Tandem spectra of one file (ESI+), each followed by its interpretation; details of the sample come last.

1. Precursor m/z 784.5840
184.0740 100
784.5858 24 C44H83NO8P+ (precursor)
782.5688 22
146.9823 10
734.5691 8 C40H81NO8P+
756.5548 7 C42H79NO8P+
125.0001 5
735.5668 4
What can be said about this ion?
C44H83NO8P+; most likely C44H82NO8P as [M+H]+. No structure assigned. Estimated probability 0.95. tR 11.1 min.

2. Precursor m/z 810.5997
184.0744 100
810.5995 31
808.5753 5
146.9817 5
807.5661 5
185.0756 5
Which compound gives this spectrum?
C46H85NO8P+; most likely C46H84NO8P as [M+H]+. No structure assigned. Likely class: Glycerophospholipids. Estimated probability 0.93. tR 10.5 min.

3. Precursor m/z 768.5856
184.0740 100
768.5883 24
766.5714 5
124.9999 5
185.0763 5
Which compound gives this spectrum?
Ion formula C44H83NO7P+; adduct and structure open. Likely class: Glycerophospholipids. Estimated probability 0.96. tR 10.7 min.

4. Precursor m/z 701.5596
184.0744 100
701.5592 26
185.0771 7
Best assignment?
C39H78N2O6P+; most likely C39H77N2O6P as [M+H]+. No structure assigned. Estimated probability 0.99. tR 11.4 min.

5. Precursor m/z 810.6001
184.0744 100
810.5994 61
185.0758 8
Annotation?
C46H85NO8P+; most likely C46H84NO8P as [M+H]+. No structure assigned. Estimated probability 0.97. tR 11.0 min.

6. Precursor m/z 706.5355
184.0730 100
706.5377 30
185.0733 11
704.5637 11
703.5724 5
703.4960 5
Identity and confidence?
phosphatidylcholine; PC 30:0; C38H76NO8P; [M+H]+. tR 10.5 min.

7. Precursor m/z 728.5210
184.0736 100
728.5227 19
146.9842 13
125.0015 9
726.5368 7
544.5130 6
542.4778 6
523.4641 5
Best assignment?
Ion formula C38H76NNaO8P+; adduct and structure open. This ion alone may not settle the call. Estimated probability 0.92. tR 10.5 min.

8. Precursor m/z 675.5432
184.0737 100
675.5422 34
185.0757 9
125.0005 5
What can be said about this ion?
C37H76N2O6P+; most likely C37H75N2O6P as [M+H]+. No structure assigned. Likely class: Sphingolipids. Estimated probability 0.98. tR 11.1 min.

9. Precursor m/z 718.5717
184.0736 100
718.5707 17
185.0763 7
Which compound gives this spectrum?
ether phosphatidylcholine; PC O-32:1; C40H80NO7P; [M+H]+. Only the total of carbons and double bonds is known. tR 10.5 min.

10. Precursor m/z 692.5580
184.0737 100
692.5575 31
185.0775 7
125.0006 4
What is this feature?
[M+H]+ of PC O-30:0, C38H78NO7P (rule-based lipid annotation). tR 10.3 min.

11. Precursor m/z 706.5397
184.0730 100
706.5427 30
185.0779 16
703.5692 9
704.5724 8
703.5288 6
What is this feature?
Fragments are those of a phosphatidylcholine. Mass fits PC 30:0, C38H76NO8P, as [M+H]+. tR 11.3 min.

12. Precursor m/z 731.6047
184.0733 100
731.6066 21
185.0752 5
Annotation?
sphingomyelin; SM 36:1;O2; C41H83N2O6P; [M+H]+. tR 10.7 min.

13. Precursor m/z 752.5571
184.0731 100
752.5584 81 C43H79NO7P+ (precursor)
361.2726 78 C23H37O3+
392.2933 63
146.9813 59
611.5350 29
294.3124 25 C20H40N+
362.2722 21
551.4987 17
749.5804 16
570.5208 15
484.2853 14 C25H43NO6P+
185.0741 14
389.3067 13 C25H41O3+
363.2680 13
573.4839 12
393.2929 11
748.5934 11
744.5798 11
131.0854 10 C10H11+
105.0691 10 C8H9+
612.5416 9
364.2570 9 C18H39NO4P+
613.5503 9
734.5610 9
171.1146 8
121.1022 7 C9H13+
203.1772 7 C15H23+
Which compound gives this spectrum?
Ion formula C43H79NO7P+; adduct and structure open. Estimated probability 0.98. tR 11.0 min.

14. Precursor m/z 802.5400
184.0726 100
800.6277 17
800.5755 16
185.0764 15
802.5362 13 C46H77NO8P+ (precursor)
799.6104 11
782.5598 8
798.6057 8
756.5353 5 C45H75NO6P+
What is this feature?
Level 3: PC 38:8 | C46H76NO8P | [M+H]+. tR 11.4 min.

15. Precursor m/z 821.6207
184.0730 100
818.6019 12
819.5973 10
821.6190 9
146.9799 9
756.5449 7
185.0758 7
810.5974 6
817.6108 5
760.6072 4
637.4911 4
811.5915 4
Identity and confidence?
Not annotated. tR 11.2 min.

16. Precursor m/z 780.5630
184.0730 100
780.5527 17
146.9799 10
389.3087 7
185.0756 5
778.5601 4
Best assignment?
C44H79NO8P+; most likely C44H78NO8P as [M+H]+. No structure assigned. Estimated probability 0.95. tR 10.9 min.

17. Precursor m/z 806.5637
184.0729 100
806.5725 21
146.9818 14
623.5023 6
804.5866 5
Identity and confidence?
C46H81NO8P+; most likely C46H80NO8P as [M+H]+. No structure assigned. Estimated probability 0.90. tR 10.9 min.

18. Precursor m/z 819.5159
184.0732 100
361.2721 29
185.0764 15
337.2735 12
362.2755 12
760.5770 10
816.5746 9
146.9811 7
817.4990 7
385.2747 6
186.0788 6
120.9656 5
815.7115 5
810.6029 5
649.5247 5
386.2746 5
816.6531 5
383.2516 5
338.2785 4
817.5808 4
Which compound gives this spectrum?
No annotation. tR 11.4 min.

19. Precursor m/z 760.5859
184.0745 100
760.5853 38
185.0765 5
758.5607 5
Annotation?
C42H83NO8P+; most likely C42H82NO8P as [M+H]+. No structure assigned. Estimated probability 0.98. tR 11.1 min.

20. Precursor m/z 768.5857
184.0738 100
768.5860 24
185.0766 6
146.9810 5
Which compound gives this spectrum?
Ion formula C44H83NO7P+; adduct and structure open. Estimated probability 0.96. tR 10.2 min.

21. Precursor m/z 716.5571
184.0736 100
577.5172 12 C37H69O4+
716.5558 11 C40H79NO7P+ (precursor)
714.5375 11
Best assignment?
Level 3: PC O-32:2 | C40H78NO7P | [M+H]+. tR 10.3 min.

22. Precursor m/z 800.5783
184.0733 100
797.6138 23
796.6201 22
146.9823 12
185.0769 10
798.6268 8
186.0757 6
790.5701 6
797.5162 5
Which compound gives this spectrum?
Unassigned. tR 10.3 min.

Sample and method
Sample origin: Homo sapiens
MS platform: maXis
Extract: ethyl acetate:methanol:water 2:2:1
Material: lung tissue
Clinical group: cystic fibrosis
Project: Cystic Fibrosis Human lung tissue
Repository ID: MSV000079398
